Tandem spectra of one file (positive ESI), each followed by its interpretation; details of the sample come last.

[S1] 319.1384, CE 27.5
67.0549 23 C5H7+
69.0341 23 C4H5O+
69.0705 32 C5H9+
79.0547 13 C6H7+
85.0289 81 C4H5O2+
91.0546 21 C7H7+
93.0702 83 C7H9+
95.0860 29 C7H11+
97.0287 18 C5H5O2+
97.0650 33 C6H9O+
111.0806 46 C7H11O+
121.0649 36 C8H9O+
139.0753 78 C8H11O2+
157.0857 100 C8H13O3+
Assignment: Ion C14H23O8+, likely [M+H]+ of C14H22O8; structure open. Estimated probability 0.82.

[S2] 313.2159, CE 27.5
83.0497 10 C5H7O+
85.0653 21 C5H9O+
93.0702 7 C7H9+
95.0858 12 C7H11+
97.0650 24 C6H9O+
105.0701 10 C8H9+
107.0857 7 C8H11+
119.0856 9 C9H11+
131.0852 10 C10H11+
133.1010 9 C10H13+
159.1167 50 C12H15+
161.0956 10 C11H13O+
175.1115 14 C12H15O+
313.2155 100 C21H29O2+ (precursor)
Assignment: Ion C21H29O2+, likely [M+H]+ of C21H28O2; structure open. Estimated probability 0.77.
Ranked candidates for C21H28O2 [M+H]+: dydrogesterone, CC(=O)C1CCC2C3C=CC4=CC(=O)CCC4(C)C3CCC12C, p=0.20 | other, p=0.80

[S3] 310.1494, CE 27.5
57.0706 7 C4H9+
61.0291 8 C2H5O2+
67.0549 18 C5H7+
69.0342 13 C4H5O+
71.0498 52 C4H7O+
81.0339 7 C5H5O+
85.0289 58 C4H5O2+
85.0653 10 C5H9O+
95.0495 29 C6H7O+
97.0287 15 C5H5O2+
113.0599 100 C6H9O2+
127.0389 9 C6H7O3+
131.0702 70 C6H11O3+
145.0494 13 C6H9O4+
Assignment: Ion C12H24NO8+, likely [M+NH4]+ of C12H20O8; structure open. Estimated probability 0.99.

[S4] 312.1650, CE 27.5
57.0343 8 C3H5O+
61.0292 12 C2H5O2+
69.0342 23 C4H5O+
69.0705 13 C5H9+
73.0290 5 C3H5O2+
81.0341 10 C5H5O+
85.0289 100 C4H5O2+
87.0808 5 C5H11O+
91.0393 6 C3H7O3+
97.0287 26 C5H5O2+
109.0286 8 C6H5O2+
127.0390 17 C6H7O3+
145.0494 27 C6H9O4+
163.0601 10 C6H11O5+
Assignment: Ion C12H26NO8+, likely [M+NH4]+ of C12H22O8; structure open. Estimated probability 0.96.

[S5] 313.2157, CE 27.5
79.0547 10 C6H7+
81.0703 12 C6H9+
91.0546 5 C7H7+
93.0702 8 C7H9+
95.0859 7 C7H11+
97.0651 89 C6H9O+
105.0700 6 C8H9+
109.0650 100 C7H9O+
119.0855 7 C9H11+
123.0805 9 C8H11O+
135.0804 5 C9H11O+
145.1012 5 C11H13+
295.2040 5
313.2156 52 C21H29O2+ (precursor)
Assignment: Ion C21H29O2+, likely [M+H]+ of C21H28O2; structure open. Estimated probability 0.99.
Ranked candidates for C21H28O2 [M+H]+: 11-Dehydroprogesterone, CC(=O)C1CCC2C3CCC4=CC(=O)CCC4(C)C3C=CC12C, p=0.12 | other, p=0.88

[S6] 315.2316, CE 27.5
81.0704 29 C6H9+
91.0546 27 C7H7+
93.0703 34 C7H9+
105.0702 45 C8H9+
107.0857 33 C8H11+
119.0857 34 C9H11+
131.0854 26 C10H11+
145.1010 35 C11H13+
147.1169 31 C11H15+
159.1165 29 C12H15+
161.1324 34 C12H17+
173.1323 33 C13H17+
279.2102 52 C21H27+
297.2206 100 C21H29O+
Assignment: Level 3: related to the [M+H-H2O]+ ion of Gitoxigenin, CC12CCC(O)CC1CCC1C2CCC2(C)C(C3=CC(=O)OC3)C(O)CC12O, with -C2H2O2 (-58.0055 Da). 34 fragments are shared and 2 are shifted. That gives C21H31O2+. The scaffold is a hypothesis.

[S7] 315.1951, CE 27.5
79.0546 26 C6H7+
81.0703 30 C6H9+
93.0703 34 C7H9+
95.0858 31 C7H11+
97.0651 96 C6H9O+
105.0700 37 C8H9+
109.0649 54 C7H9O+
123.0804 35 C8H11O+
131.0854 34 C10H11+
145.1009 44 C11H13+
159.1167 28 C12H15+
173.1322 26 C13H17+
297.2207 32
315.1947 100 C20H27O3+ (precursor)
Assignment: Ion formula C20H27O3+; adduct and structure open. Estimated probability 0.99.

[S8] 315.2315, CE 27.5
81.0704 48 C6H9+
93.0702 48 C7H9+
95.0859 58 C7H11+
97.0651 38 C6H9O+
105.0702 48 C8H9+
107.0857 35 C8H11+
109.0650 40 C7H9O+
119.0857 43 C9H11+
131.0855 73 C10H11+
145.1011 46 C11H13+
159.1167 58 C12H15+
279.2102 72 C21H27+
297.2213 77 C21H29O+
315.2314 100 C21H31O2+ (precursor)
Assignment: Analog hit: pregnenolone | CC(=O)C1CCC2C3CC=C4CC(O)CCC4(C)C3CCC12C | [M+H]+ | delta -2.0157 | -H2. (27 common, 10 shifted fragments) That gives C21H30O2 ([M+H]+). Likely change: two fewer hydrogens (one more ring or double bond). The formula is firmer than the structure.

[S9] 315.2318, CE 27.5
81.0704 45 C6H9+
93.0702 54 C7H9+
95.0859 56 C7H11+
105.0701 58 C8H9+
107.0858 49 C8H11+
119.0856 43 C9H11+
131.0854 84 C10H11+
133.1010 34 C10H13+
145.1011 51 C11H13+
157.1010 43 C12H13+
159.1167 57 C12H15+
279.2102 80 C21H27+
297.2207 78 C21H29O+
315.2312 100 C21H31O2+ (precursor)
Assignment: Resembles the [M+H-H2O]+ spectrum of Gitoxigenin (CC12CCC(O)CC1CCC1C2CCC2(C)C(C3=CC(=O)OC3)C(O)CC12O, m/z 373.2373); the precursor differs by -C2H2O2. 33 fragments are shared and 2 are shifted. Ion formula C21H31O2+. The formula is firmer than the structure.

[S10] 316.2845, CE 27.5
55.0551 34 C4H7+
57.0707 54 C4H9+
67.0549 75 C5H7+
69.0706 48 C5H9+
71.0862 37 C5H11+
81.0704 70 C6H9+
83.0860 34 C6H11+
87.0445 100 C4H7O2+
88.0761 19
95.0859 58 C7H11+
98.9758 19
109.1015 88 C8H13+
256.2636 38 C16H34NO+
316.2840 59 C18H38NO3+ (precursor)
Assignment: Ion formula C18H38NO3+; adduct and structure open. Estimated probability 1.00.

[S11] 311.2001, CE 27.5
81.0703 27 C6H9+
95.0858 17 C7H11+
105.0701 15 C8H9+
119.0856 24 C9H11+
131.0854 29 C10H11+
133.1011 24 C10H13+
159.0802 17 C11H11O+
173.0955 17 C12H13O+
195.1167 13 C15H15+
219.1165 52
275.1787 19 C21H23+
278.1656 25
293.1894 100 C21H25O+
311.1997 64 C21H27O2+ (precursor)
Assignment: Ion formula C21H27O2+; adduct and structure open. Estimated probability 1.00.

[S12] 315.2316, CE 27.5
81.0705 23 C6H9+
93.0701 19 C7H9+
95.0859 33 C7H11+
105.0699 21 C8H9+
119.0856 88 C9H11+
131.0855 26 C10H11+
133.1011 46 C10H13+
145.1011 24 C11H13+
147.1170 15 C11H15+
159.1172 20 C12H15+
173.1324 43 C13H17+
187.1481 35 C14H19+
297.2210 81 C21H29O+
315.2316 100 C21H31O2+ (precursor)
Assignment: Ion formula C21H31O2+; adduct and structure open. Estimated probability 1.00.

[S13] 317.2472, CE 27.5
81.0704 38 C6H9+
91.0546 37 C7H7+
93.0703 49 C7H9+
95.0859 38 C7H11+
105.0702 57 C8H9+
107.0858 52 C8H11+
119.0856 41 C9H11+
121.1012 37 C9H13+
133.1011 92 C10H13+
145.1011 100 C11H13+
159.1167 58 C12H15+
163.1115 51
281.2259 69 C21H29+
299.2364 86 C21H31O+
Assignment: [M+H]+ of pregnenolone (C21H32O2); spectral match. CC(=O)C1CCC2C3CC=C4CC(O)CCC4(C)C3CCC12C.

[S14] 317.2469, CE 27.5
81.0703 71 C6H9+
93.0702 39 C7H9+
95.0859 36 C7H11+
105.0701 54 C8H9+
107.0856 43 C8H11+
119.0855 40 C9H11+
131.0854 44 C10H11+
133.1010 39 C10H13+
145.1011 46 C11H13+
147.1165 40 C11H15+
157.1012 45 C12H13+
159.1166 100 C12H15+
281.2260 63 C21H29+
299.2359 74
Assignment: Ion C21H33O2+, likely [M+H]+ of C21H32O2; structure open. Class: Steroids and steroid derivatives. Estimated probability 0.90.
Ranked candidates for C21H32O2 [M+H]+: CC(=O)C1=CCC2C3CCC4CC(O)CCC4(C)C3CCC12C, p=0.30 | CC(=O)C1CC(=O)C2C3CCC4CCCCC4(C)C3CCC12C, p=0.04 | other, p=0.66

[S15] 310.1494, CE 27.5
57.0343 5 C3H5O+
57.0707 9 C4H9+
61.0291 7 C2H5O2+
67.0549 19 C5H7+
69.0342 14 C4H5O+
71.0498 53 C4H7O+
85.0289 55 C4H5O2+
85.0653 8 C5H9O+
95.0496 26 C6H7O+
97.0287 12 C5H5O2+
113.0599 100 C6H9O2+
127.0391 9 C6H7O3+
131.0702 80 C6H11O3+
145.0494 10 C6H9O4+
Assignment: Ion C12H24NO8+, likely [M+NH4]+ of C12H20O8; structure open. Estimated probability 0.99.

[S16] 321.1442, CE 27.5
67.0549 11 C5H7+
94.0655 11 C6H8N+
122.0601 25 C7H8NO+
136.0756 85 C8H10NO+
164.0704 100 C9H10NO2+
182.0810 32 C9H12NO3+
Assignment: Ion formula C16H21N2O5+; adduct and structure open. Estimated probability 0.98.

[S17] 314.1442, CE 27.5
69.0341 5 C4H5O+
71.0498 18 C4H7O+
85.0289 22 C4H5O2+
89.0601 100 C4H9O2+
97.0288 6 C5H5O2+
135.0650 23 C5H11O4+
Assignment: Ion C11H24NO9+, likely [M+NH4]+ of C11H20O9; structure open. Estimated probability 0.99.

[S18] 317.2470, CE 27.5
81.0704 34 C6H9+
85.0654 31 C5H9O+
93.0702 35 C7H9+
95.0858 32 C7H11+
105.0701 33 C8H9+
107.0858 31 C8H11+
119.0856 22 C9H11+
131.0854 33 C10H11+
145.1010 32 C11H13+
159.1166 39 C12H15+
225.1628 21
253.1946 77
281.2258 100 C21H29+
299.2363 82 C21H31O+
Assignment: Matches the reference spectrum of pregnenolone. Formula C21H32O2, ion [M+H]+, structure CC(=O)C1CCC2C3CC=C4CC(O)CCC4(C)C3CCC12C.

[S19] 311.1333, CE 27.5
59.0499 40 C3H7O+
67.0549 12 C5H7+
69.0704 4 C5H9+
71.0497 62 C4H7O+
85.0288 7 C4H5O2+
85.0653 13 C5H9O+
95.0494 10 C6H7O+
101.0600 26 C5H9O2+
113.0599 100 C6H9O2+
131.0702 23 C6H11O3+
149.0807 21 C6H13O4+
Assignment: Ion C12H23O9+, likely [M+H]+ of C12H22O9; structure open. Estimated probability 0.98.

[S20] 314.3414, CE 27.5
56.9655 2
57.0707 13 C4H9+
58.0659 3 C3H8N+
62.0607 4 C2H8NO+
71.0862 5 C5H11+
72.0815 2 C4H10N+
85.1015 1 C6H13+
156.1745 3 C10H22N+
174.1847 6 C10H24NO+
184.2053 2 C12H26N+
202.2164 7 C12H28NO+
269.0324 2
287.0433 4
314.3411 100 C20H44NO+ (precursor)
Assignment: Ion C20H44NO+, likely [M+H]+ of C20H43NO; structure open. Class: Organonitrogen compounds. Estimated probability 0.95.
Ranked candidates for C20H43NO [M+H]+: 2-[decyl(octyl)amino]ethanol, CCCCCCCCCCN(CCO)CCCCCCCC, p=0.44 | other, p=0.56

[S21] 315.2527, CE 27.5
55.0550 27 C4H7+
67.0549 84 C5H7+
69.0705 28 C5H9+
79.0547 24 C6H7+
81.0704 100 C6H9+
91.0546 13 C7H7+
93.0702 27 C7H9+
95.0859 77 C7H11+
105.0700 12 C8H9+
107.0857 19 C8H11+
109.1014 38 C8H13+
121.1011 16 C9H13+
123.1168 12 C9H15+
279.2315 27 C18H31O2+
Assignment: Ion C18H35O4+, likely [M+H]+ of C18H34O4; structure open. Estimated probability 0.78.
Ranked candidates for C18H34O4 [M+H]+: 18-hydroxy-(9,10)-epoxy-octadecanoate, O=C(O)CCCCCCCC1OC1CCCCCCCCO, p=0.10 | other, p=0.90

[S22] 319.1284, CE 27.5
144.0808 7 C10H10N+
186.1272 7 C13H16N+
214.1225 14 C14H16NO+
227.1166 9
228.1037 9
240.1037 9
241.0607 10 C13H9N2O3+
255.1124 17 C15H15N2O2+
258.1118 11 C15H16NO3+
270.0990 12
272.0786 58 C14H12N2O4+•
283.1074 12 C16H15N2O3+
301.1177 100 C16H17N2O4+
319.1296 8 C16H19N2O5+ (precursor)
Assignment: Ion C16H19N2O5+, likely [M+H]+ of C16H18N2O5; structure open. Estimated probability 0.87.

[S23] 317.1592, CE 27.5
67.0549 32 C5H7+
69.0341 27 C4H5O+
71.0497 23 C4H7O+
81.0703 12 C6H9+
85.0289 14 C4H5O2+
95.0497 7 C6H7O+
95.0858 12 C7H11+
97.0649 6 C6H9O+
99.0443 16 C5H7O2+
109.1014 85 C8H13+
113.0598 15 C6H9O2+
122.0727 13 C8H10O+•
137.0959 100 C9H13O+
155.1063 96 C9H15O2+
Assignment: Ion C15H25O7+, likely [M+H]+ of C15H24O7; structure open. Estimated probability 0.86.

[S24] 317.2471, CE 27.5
81.0704 37 C6H9+
93.0703 39 C7H9+
95.0859 40 C7H11+
105.0701 46 C8H9+
107.0858 47 C8H11+
119.0856 39 C9H11+
131.0855 33 C10H11+
133.1011 55 C10H13+
145.1011 67 C11H13+
147.1166 34 C11H15+
159.1166 46 C12H15+
271.2051 33 C19H27O+
281.2258 65 C21H29+
299.2364 100 C21H31O+
Assignment: Ion C21H33O2+, likely [M+H]+ of C21H32O2; structure open. Estimated probability 0.96.

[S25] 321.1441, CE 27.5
81.0704 11 C6H9+
94.0655 20 C6H8N+
107.0732 29 C7H9N+•
122.0601 20 C7H8NO+
136.0756 100 C8H10NO+
142.0863 17 C7H12NO2+
162.0547 55 C9H8NO2+
163.0625 21 C9H9NO2+•
180.0652 11 C9H10NO3+
258.1122 31 C15H16NO3+
285.1229 15 C16H17N2O3+
286.1064 16
303.1332 83 C16H19N2O4+
321.1442 13 C16H21N2O5+ (precursor)
Assignment: Formula C16H20N2O5 ([M+H]+), rings plus double bonds: 8. No structure assigned.

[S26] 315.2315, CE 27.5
93.0703 16 C7H9+
95.0856 21 C7H11+
105.0701 24 C8H9+
107.0857 21 C8H11+
119.0855 20 C9H11+
123.0804 35 C8H11O+
133.1013 16 C10H13+
145.1013 22 C11H13+
147.1167 16 C11H15+
159.1169 19 C12H15+
161.1322 17 C12H17+
187.1480 21 C14H19+
297.2207 59 C21H29O+
315.2314 100 C21H31O2+ (precursor)
Assignment: Ion formula C21H31O2+; adduct and structure open. Class: Steroids and steroid derivatives. Estimated probability 1.00.
Ranked candidates for C21H30O2 [M+H]+: CC(=O)C1CCC2=C3CC=C4CC(O)CCC4(C)C3CCC21C, p=0.24 | other, p=0.76

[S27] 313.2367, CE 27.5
67.0549 88 C5H7+
69.0705 76 C5H9+
79.0547 78 C6H7+
81.0703 90 C6H9+
91.0545 44 C7H7+
93.0703 100 C7H9+
95.0858 75 C7H11+
105.0701 62 C8H9+
107.0857 71 C8H11+
119.0857 35 C9H11+
121.1011 38 C9H13+
123.0805 64 C8H11O+
135.1165 35 C10H15+
277.2154 49 C18H29O2+
Assignment: Ion formula C18H33O4+; adduct and structure open. Class: Fatty Acyls. Estimated probability 1.00.

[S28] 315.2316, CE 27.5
81.0704 46 C6H9+
85.0653 67 C5H9O+
95.0857 39 C7H11+
105.0701 47 C8H9+
131.0854 43 C10H11+
145.1009 49 C11H13+
157.1008 59 C12H13+
159.1165 71 C12H15+
171.1164 30 C13H15+
197.1321 34 C15H17+
223.1484 31
279.2095 56
297.2207 100 C21H29O+
315.2312 50 C21H31O2+ (precursor)
Assignment: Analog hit: pregnenolone | CC(=O)C1CCC2C3CC=C4CC(O)CCC4(C)C3CCC12C | [M+H]+ | delta -2.0157 | -H2. 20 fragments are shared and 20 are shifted. That gives C21H30O2 ([M+H]+). Likely change: two fewer hydrogens (one more ring or double bond).

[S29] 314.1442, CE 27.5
55.0186 10 C3H3O+
57.0342 21 C3H5O+
61.0292 8
69.0341 11 C4H5O+
71.0133 39
71.0497 22 C4H7O+
73.0290 13
85.0288 44 C4H5O2+
89.0600 16
97.0286 16 C5H5O2+
99.0443 69 C5H7O2+
117.0546 100 C5H9O3+
127.0390 9 C6H7O3+
145.0491 9 C6H9O4+
Assignment: Level 3: related to the [M+NH4]+ ion of Difructose anhydride III, OCC1OC2(COC3(CO)OC(CO)C(O)C3O2)C(O)C1O, with -CO (-27.9949 Da). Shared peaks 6, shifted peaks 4. That gives C11H20O9 ([M+NH4]+). Treat the relationship as a lead only.

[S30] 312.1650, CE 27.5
57.0343 24 C3H5O+
69.0342 32 C4H5O+
69.0706 52 C5H9+
71.0498 61 C4H7O+
73.0290 29 C3H5O2+
81.0340 15 C5H5O+
85.0288 33 C4H5O2+
97.0288 51 C5H5O2+
97.0651 100 C6H9O+
99.0444 16 C5H7O2+
115.0755 93 C6H11O2+
127.0390 27 C6H7O3+
133.0857 15 C6H13O3+
259.1172 16 C12H19O6+
Assignment: Ion C12H26NO8+, likely [M+NH4]+ of C12H22O8; structure open. Estimated probability 0.99.
Ranked candidates for C12H22O8 [M+NH4]+: CC1OCCC(OC2OC(CO)C(O)C(O)C2O)C1O, p=0.05 | CC1OC(O)CCC1OC1OC(CO)C(O)C(O)C1O, p=0.04 | CC1OCC(O)CC1OC1OC(CO)C(O)C(O)C1O, p=0.03 | other, p=0.88

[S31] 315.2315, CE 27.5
79.0547 9 C6H7+
81.0703 8 C6H9+
95.0858 5 C7H11+
97.0651 100 C6H9O+
107.0859 4 C8H11+
109.0650 98 C7H9O+
123.0804 9 C8H11O+
297.2208 6 C21H29O+
315.2310 53 C21H31O2+ (precursor)
Assignment: C21H30O2, seen as [M+H]+. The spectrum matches progesterone, CC(=O)C1CCC2C3CCC4=CC(=O)CCC4(C)C3CCC12C (MSI level 2). The spectrum does not separate it from CC(=O)C1CCC2C3CC=C4CC(=O)CCC4(C)C3CCC12C.

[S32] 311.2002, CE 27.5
83.0496 16 C5H7O+
93.0703 12 C7H9+
97.0650 25 C6H9O+
105.0702 18 C8H9+
107.0858 12 C8H11+
131.0854 14 C10H11+
133.1009 15 C10H13+
135.0804 12 C9H11O+
142.0777 9 C11H10+•
149.0958 9 C10H13O+
157.1012 14 C12H13+
173.0957 28 C12H13O+
175.1114 51 C12H15O+
311.1999 100 C21H27O2+ (precursor)
Assignment: Ion C21H27O2+, likely [M+H]+ of C21H26O2; structure open. Class: Steroids and steroid derivatives. Estimated probability 0.84.

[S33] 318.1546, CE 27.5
85.0289 6 C4H5O2+
93.0703 7 C7H9+
103.0545 4 C8H7+
121.0285 26 C7H5O2+
121.0648 100 C8H9O+
139.0388 21 C7H7O3+
Assignment: Ion C14H24NO7+, likely [M+NH4]+ of C14H20O7; structure open. Estimated probability 0.94.

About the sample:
Species named by the depositors: Crataegus pinnatifida
MS platform: Q Exactive
Data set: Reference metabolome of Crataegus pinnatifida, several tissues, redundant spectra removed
